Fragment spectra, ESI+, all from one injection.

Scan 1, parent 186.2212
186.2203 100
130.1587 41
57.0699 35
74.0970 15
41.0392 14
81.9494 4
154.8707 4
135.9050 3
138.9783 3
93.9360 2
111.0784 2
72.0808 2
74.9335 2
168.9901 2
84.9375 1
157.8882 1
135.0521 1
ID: Ion formula C12H28N+; adduct and structure open.
Peaks: 186.2203 C12H28N+ precursor; 130.1587 C8H20N+ loss of C4H8; 74.0970 C4H12N+ loss of C8H16; 57.0699 C4H9+ loss of C8H19N; 41.0392 C3H5+ loss of C9H23N

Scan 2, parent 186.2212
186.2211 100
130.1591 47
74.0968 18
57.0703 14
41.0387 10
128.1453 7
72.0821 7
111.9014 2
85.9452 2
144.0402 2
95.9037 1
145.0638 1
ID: Ion formula C12H28N+; adduct and structure open. Class: Organonitrogen compounds.
Peaks: 186.2211 C12H28N+ precursor; 130.1591 C8H20N+ loss of C4H8; 74.0968 C4H12N+ loss of C8H16; 57.0703 C4H9+ loss of C8H19N; 41.0387 C3H5+ loss of C9H23N

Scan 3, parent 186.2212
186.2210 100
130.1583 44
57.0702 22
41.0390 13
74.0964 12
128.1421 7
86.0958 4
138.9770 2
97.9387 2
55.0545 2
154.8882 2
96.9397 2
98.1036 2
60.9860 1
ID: Ion formula C12H28N+; adduct and structure open.
Peaks: 186.2210 C12H28N+ precursor; 130.1583 C8H20N+ loss of C4H8; 128.1421 C8H18N+ loss of C4H10; 86.0958 C5H12N+ loss of C7H16; 74.0964 C4H12N+ loss of C8H16; 57.0702 C4H9+ loss of C8H19N; 55.0545 C4H7+ loss of C8H21N; 41.0390 C3H5+ loss of C9H23N

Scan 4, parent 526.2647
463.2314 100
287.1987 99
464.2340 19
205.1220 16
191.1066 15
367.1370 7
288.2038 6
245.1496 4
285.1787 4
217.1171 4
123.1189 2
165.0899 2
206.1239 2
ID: Likely formula C26H36O10 ([M+NH4]+, ion C26H40NO10+). Class: Prenol lipids.
Peaks: 463.2314 C25H35O8+ loss of CH5NO2; 367.1370 C18H23O8+ loss of C8H17NO2; 287.1987 C19H27O2+; 205.1220 C13H17O2+; 191.1066 C12H15O2+

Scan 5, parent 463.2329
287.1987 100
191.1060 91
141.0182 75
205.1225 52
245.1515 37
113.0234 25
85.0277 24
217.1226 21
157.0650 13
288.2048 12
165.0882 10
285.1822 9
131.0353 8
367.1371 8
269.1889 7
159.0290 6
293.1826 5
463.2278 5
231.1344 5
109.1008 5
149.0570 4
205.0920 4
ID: Ion formula C25H35O8+; adduct and structure open.
Peaks: 463.2278 C25H35O8+ precursor; 367.1371 C18H23O8+ loss of C7H12; 287.1987 C19H27O2+ loss of C6H8O6; 269.1889 C19H25O+ loss of C6H10O7; 245.1515 C16H21O2+; 217.1226 C14H17O2+; 205.1225 C13H17O2+; 191.1060 C12H15O2+; 159.0290 C6H7O5+; 157.0650 C11H9O+; 141.0182 C6H5O4+; 113.0234 C5H5O3+; 109.1008 C8H13+; 85.0277 C4H5O2+

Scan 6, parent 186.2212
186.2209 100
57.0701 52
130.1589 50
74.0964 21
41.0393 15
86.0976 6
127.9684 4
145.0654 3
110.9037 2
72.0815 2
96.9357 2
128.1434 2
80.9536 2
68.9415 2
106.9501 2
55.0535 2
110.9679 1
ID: Ion formula C12H28N+; adduct and structure open. Class: Organonitrogen compounds.
Peaks: 186.2209 C12H28N+ precursor; 130.1589 C8H20N+ loss of C4H8; 128.1434 C8H18N+ loss of C4H10; 74.0964 C4H12N+ loss of C8H16; 72.0815 C4H10N+ loss of C8H18; 57.0701 C4H9+ loss of C8H19N; 41.0393 C3H5+ loss of C9H23N

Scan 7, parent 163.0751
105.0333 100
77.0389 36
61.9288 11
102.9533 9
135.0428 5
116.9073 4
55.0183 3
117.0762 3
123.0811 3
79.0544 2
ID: Ion formula C10H11O2+; adduct and structure open.
Peaks: 135.0428 C8H7O2+ loss of C2H4; 105.0333 C7H5O+ loss of C3H6O; 77.0389 C6H5+ loss of C4H6O2

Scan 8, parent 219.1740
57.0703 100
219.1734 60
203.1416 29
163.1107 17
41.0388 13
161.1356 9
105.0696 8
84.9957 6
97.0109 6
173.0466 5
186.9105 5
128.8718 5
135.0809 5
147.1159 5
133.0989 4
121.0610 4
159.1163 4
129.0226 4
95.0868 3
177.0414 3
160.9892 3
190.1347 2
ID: Ion formula C15H23O+; adduct and structure open.
Peaks: 219.1734 C15H23O+ precursor; 203.1416 C14H19O+ loss of CH4; 163.1107 C11H15O+ loss of C4H8; 147.1159 C11H15+ loss of C4H8O; 135.0809 C9H11O+ loss of C6H12; 105.0696 C8H9+ loss of C7H14O; 57.0703 C4H9+ loss of C11H14O; 41.0388 C3H5+ loss of C12H18O
Structure candidates for C15H22O [M+H]+, most likely first: C=C1C=C(C(C)(C)C)C(=O)C(C(C)(C)C)=C1, p=0.17; 3,5-Di-tert-butylbenzaldehyde, CC(C)(C)c1cc(C=O)cc(C(C)(C)C)c1, p=0.05; not listed, p=0.78

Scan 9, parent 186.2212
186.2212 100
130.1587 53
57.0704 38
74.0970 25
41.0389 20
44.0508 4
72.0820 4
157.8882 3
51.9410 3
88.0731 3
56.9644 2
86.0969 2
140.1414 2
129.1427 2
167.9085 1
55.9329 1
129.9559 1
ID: Ion formula C12H28N+; adduct and structure open. Class: Organonitrogen compounds.
Peaks: 186.2212 C12H28N+ precursor; 130.1587 C8H20N+ loss of C4H8; 74.0970 C4H12N+ loss of C8H16; 57.0704 C4H9+ loss of C8H19N; 41.0389 C3H5+ loss of C9H23N

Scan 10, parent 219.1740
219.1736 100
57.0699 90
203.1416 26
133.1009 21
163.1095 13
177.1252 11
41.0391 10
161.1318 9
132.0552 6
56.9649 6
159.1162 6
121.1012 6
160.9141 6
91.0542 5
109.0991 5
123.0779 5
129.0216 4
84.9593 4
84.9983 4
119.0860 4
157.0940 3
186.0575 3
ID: Ion formula C15H23O+; adduct and structure open.
Peaks: 219.1736 C15H23O+ precursor; 203.1416 C14H19O+ loss of CH4; 161.1318 C12H17+ loss of C3H6O; 159.1162 C12H15+ loss of C3H8O; 133.1009 C10H13+ loss of C5H10O; 121.1012 C9H13+ loss of C6H10O; 91.0542 C7H7+ loss of C8H16O; 57.0699 C4H9+ loss of C11H14O; 41.0391 C3H5+ loss of C12H18O
Structure candidates for C15H22O [M+H]+, most likely first: C=C1C=C(C(C)(C)C)C(=O)C(C(C)(C)C)=C1, p=0.17; 3,5-Di-tert-butylbenzaldehyde, CC(C)(C)c1cc(C=O)cc(C(C)(C)C)c1, p=0.05; not listed, p=0.78

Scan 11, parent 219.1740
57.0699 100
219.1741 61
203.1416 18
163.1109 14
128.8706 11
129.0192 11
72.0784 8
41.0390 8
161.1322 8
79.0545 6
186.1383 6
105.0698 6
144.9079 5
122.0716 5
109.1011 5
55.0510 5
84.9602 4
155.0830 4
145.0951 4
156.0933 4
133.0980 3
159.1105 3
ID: Ion formula C15H23O+; adduct and structure open.
Peaks: 219.1741 C15H23O+ precursor; 203.1416 C14H19O+ loss of CH4; 163.1109 C11H15O+ loss of C4H8; 161.1322 C12H17+ loss of C3H6O; 109.1011 C8H13+ loss of C7H10O; 105.0698 C8H9+ loss of C7H14O; 79.0545 C6H7+ loss of C9H16O; 57.0699 C4H9+ loss of C11H14O; 41.0390 C3H5+ loss of C12H18O
Structure candidates for C15H22O [M+H]+, most likely first: C=C1C=C(C(C)(C)C)C(=O)C(C(C)(C)C)=C1, p=0.16; 3,5-Di-tert-butylbenzaldehyde, CC(C)(C)c1cc(C=O)cc(C(C)(C)C)c1, p=0.05; not listed, p=0.79

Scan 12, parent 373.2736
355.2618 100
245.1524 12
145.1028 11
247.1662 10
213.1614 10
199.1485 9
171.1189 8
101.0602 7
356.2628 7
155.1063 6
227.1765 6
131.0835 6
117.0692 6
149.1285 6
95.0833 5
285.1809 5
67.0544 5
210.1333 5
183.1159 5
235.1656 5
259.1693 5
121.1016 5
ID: Ion formula C24H37O3+; adduct and structure open.
Peaks: 355.2618 C24H35O2+ loss of H2O; 259.1693 C17H23O2+ loss of C7H14O; 245.1524 C16H21O2+ loss of C8H16O; 199.1485 C15H19+ loss of C9H18O3; 183.1159 C14H15+ loss of C10H22O3; 155.1063 C9H15O2+; 121.1016 C9H13+; 117.0692 C9H9+; 101.0602 C5H9O2+; 67.0544 C5H7+

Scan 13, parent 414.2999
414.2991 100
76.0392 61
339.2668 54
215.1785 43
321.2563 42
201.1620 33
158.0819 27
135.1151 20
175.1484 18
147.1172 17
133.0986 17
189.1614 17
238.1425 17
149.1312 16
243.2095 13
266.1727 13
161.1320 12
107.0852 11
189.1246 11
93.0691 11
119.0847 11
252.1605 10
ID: Ion formula C26H40NO3+; adduct and structure open.
Peaks: 414.2991 C26H40NO3+ precursor; 339.2668 C24H35O+ loss of C2H5NO2; 321.2563 C24H33+ loss of C2H7NO3; 243.2095 C18H27+ loss of C8H13NO3; 238.1425 C13H20NO3+ loss of C13H20; 215.1785 C16H23+ loss of C10H17NO3; 201.1620 C15H21+; 175.1484 C13H19+; 161.1320 C12H17+; 149.1312 C11H17+; 147.1172 C11H15+; 119.0847 C9H11+; 107.0852 C8H11+; 93.0691 C7H9+; 76.0392 C2H6NO2+

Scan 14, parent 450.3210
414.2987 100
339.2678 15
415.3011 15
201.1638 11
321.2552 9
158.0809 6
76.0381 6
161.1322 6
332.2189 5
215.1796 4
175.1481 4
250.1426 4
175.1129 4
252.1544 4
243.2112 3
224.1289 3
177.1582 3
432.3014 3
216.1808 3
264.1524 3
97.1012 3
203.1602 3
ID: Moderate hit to Glycoursodeoxycholic acid, CC(CCC(=O)NCC(=O)O)C1CCC2C3C(O)CC4CC(O)CCC4(C)C3CCC12C; C26H43NO5 as [M+H]+. The formula is firmer than the structure. Alternative with the same formula: glycodeoxycholic acid (CC(CCC(=O)NCC(=O)O)C1CCC2C3CCC4CC(O)CCC4(C)C3CC(O)C12C).
Peaks: 414.2987 C26H40NO3+ loss of 2 H2O; 339.2678 C24H35O+ loss of C2H9NO4; 321.2552 C24H33+ loss of C2H11NO5; 215.1796 C16H23+; 201.1638 C15H21+; 175.1481 C13H19+; 161.1322 C12H17+; 158.0809 C7H12NO3+; 76.0381 C2H6NO2+

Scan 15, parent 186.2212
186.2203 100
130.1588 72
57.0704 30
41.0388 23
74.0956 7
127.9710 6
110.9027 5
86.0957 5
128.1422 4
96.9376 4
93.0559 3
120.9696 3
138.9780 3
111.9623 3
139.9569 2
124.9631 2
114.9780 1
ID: Ion formula C12H28N+; adduct and structure open.
Peaks: 186.2203 C12H28N+ precursor; 130.1588 C8H20N+ loss of C4H8; 128.1422 C8H18N+ loss of C4H10; 86.0957 C5H12N+ loss of C7H16; 74.0956 C4H12N+ loss of C8H16; 57.0704 C4H9+ loss of C8H19N; 41.0388 C3H5+ loss of C9H23N

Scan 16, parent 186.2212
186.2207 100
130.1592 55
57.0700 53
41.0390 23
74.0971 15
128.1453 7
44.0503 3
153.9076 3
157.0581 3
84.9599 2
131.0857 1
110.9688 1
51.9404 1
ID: Ion formula C12H28N+; adduct and structure open. Class: Organonitrogen compounds.
Peaks: 186.2207 C12H28N+ precursor; 130.1592 C8H20N+ loss of C4H8; 74.0971 C4H12N+ loss of C8H16; 57.0700 C4H9+ loss of C8H19N; 44.0503 C2H6N+ loss of C10H22; 41.0390 C3H5+ loss of C9H23N

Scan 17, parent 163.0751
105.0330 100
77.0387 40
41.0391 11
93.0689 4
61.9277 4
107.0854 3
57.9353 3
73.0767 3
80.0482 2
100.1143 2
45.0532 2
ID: Ion formula C10H11O2+; adduct and structure open.
Peaks: 105.0330 C7H5O+ loss of C3H6O; 93.0689 C7H9+ loss of C3H2O2; 77.0387 C6H5+ loss of C4H6O2; 41.0391 C3H5+ loss of C7H6O2

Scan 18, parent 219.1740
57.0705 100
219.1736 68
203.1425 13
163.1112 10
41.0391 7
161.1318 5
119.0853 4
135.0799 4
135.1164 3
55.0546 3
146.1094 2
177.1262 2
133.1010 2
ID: Ion formula C15H23O+; adduct and structure open.
Peaks: 219.1736 C15H23O+ precursor; 203.1425 C14H19O+ loss of CH4; 163.1112 C11H15O+ loss of C4H8; 161.1318 C12H17+ loss of C3H6O; 135.0799 C9H11O+ loss of C6H12; 119.0853 C9H11+ loss of C6H12O; 57.0705 C4H9+ loss of C11H14O; 41.0391 C3H5+ loss of C12H18O

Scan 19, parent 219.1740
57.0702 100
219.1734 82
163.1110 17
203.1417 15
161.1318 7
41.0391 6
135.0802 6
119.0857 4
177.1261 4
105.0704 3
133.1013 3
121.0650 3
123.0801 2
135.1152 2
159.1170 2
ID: Ion formula C15H23O+; adduct and structure open.
Peaks: 219.1734 C15H23O+ precursor; 203.1417 C14H19O+ loss of CH4; 163.1110 C11H15O+ loss of C4H8; 161.1318 C12H17+ loss of C3H6O; 135.0802 C9H11O+ loss of C6H12; 119.0857 C9H11+ loss of C6H12O; 57.0702 C4H9+ loss of C11H14O; 41.0391 C3H5+ loss of C12H18O
Structure candidates for C15H22O [M+H]+, most likely first: C=C1C=C(C(C)(C)C)C(=O)C(C(C)(C)C)=C1, p=0.17; 3,5-Di-tert-butylbenzaldehyde, CC(C)(C)c1cc(C=O)cc(C(C)(C)C)c1, p=0.05; not listed, p=0.78

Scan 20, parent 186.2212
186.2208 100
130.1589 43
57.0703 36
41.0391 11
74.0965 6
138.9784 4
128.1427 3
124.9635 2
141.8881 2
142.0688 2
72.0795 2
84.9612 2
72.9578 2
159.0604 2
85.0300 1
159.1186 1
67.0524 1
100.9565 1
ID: Ion formula C12H28N+; adduct and structure open. Class: Organonitrogen compounds.
Peaks: 186.2208 C12H28N+ precursor; 130.1589 C8H20N+ loss of C4H8; 128.1427 C8H18N+ loss of C4H10; 74.0965 C4H12N+ loss of C8H16; 57.0703 C4H9+ loss of C8H19N; 41.0391 C3H5+ loss of C9H23N

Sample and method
Source: Homo sapiens
Mass spectrometer: 6545 Q-TOF LC/MS
Data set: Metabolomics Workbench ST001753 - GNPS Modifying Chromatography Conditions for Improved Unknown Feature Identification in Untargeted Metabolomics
Tags: GNPS
Accession: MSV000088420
